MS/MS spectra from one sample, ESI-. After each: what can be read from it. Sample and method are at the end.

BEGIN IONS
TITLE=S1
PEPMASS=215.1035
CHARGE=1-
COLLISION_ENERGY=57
74.0236 44 C2H4NO2-
140.0702 22 C7H10NO2- (C2H5NO2 lost)
143.1181 75 C7H15N2O- (C2O3 lost)
171.1132 17 C8H15N2O2- (CO2 lost)
215.1039 100 C9H15N2O4- (precursor)
END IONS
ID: Ion formula C9H15N2O4-; adduct and structure open. Confidence 1.00. Retention 1.6 min.

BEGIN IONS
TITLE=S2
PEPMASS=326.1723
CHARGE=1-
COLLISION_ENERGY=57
68.9945 2
82.0285 4 C4H4NO-
86.0601 2
94.0286 3 C5H4NO-
104.9346 2
112.0402 2 C5H6NO2-
116.0709 51 C5H10NO2-
116.0916 2
122.0964 2
127.0510 2 C5H7N2O2-
127.0872 2 C6H11N2O-
155.0814 3 C7H11N2O2-
165.1028 4 C9H13N2O-
166.0870 4 C9H12NO2-
171.1498 7 C9H19N2O-
179.8795 2
181.1340 2
183.1131 5 C9H15N2O2-
209.0927 17 C10H13N2O3-
239.1269 3 C13H19O4- (C2H5N3O lost)
282.1825 6 C14H24N3O3- (CO2 lost)
285.1620 2
326.1721 100 C15H24N3O5- (precursor)
END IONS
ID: Ion formula C15H24N3O5-; adduct and structure open. Confidence 1.00. Retention 1.6 min.

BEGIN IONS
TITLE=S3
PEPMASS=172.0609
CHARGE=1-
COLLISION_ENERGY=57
88.0391 100 C3H6NO2- (C4H4O2 lost)
128.0707 95 C6H10NO2- (CO2 lost)
134.0466 80 C4H8NO4- (C3H2 lost)
172.0613 46 C7H10NO4- (precursor)
END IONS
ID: Ion C7H10NO4-, likely [M-H]- of C7H11NO4; structure open. Class: Carboxylic acids and derivatives. Confidence 0.91. Retention 1.6 min.
Structure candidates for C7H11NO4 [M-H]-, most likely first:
  2-(2-oxobutanoylamino)propanoic acid, CCC(=O)C(=O)NC(C)C(=O)O, p=0.18
  none of these, p=0.82

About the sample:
Mass spectrometer: Thermo Q Exactive HF hybrid Orbitrap
Run details: dose: 20 µM; material: bacterial growth medium; run type: medium control; treatment: Buspironehydrochloride; medium: Brain Heart Infusion; chromatography: HILIC; ACQUITY UPLC BEH Amide (150 x 2.1mm,1.7um)
Project: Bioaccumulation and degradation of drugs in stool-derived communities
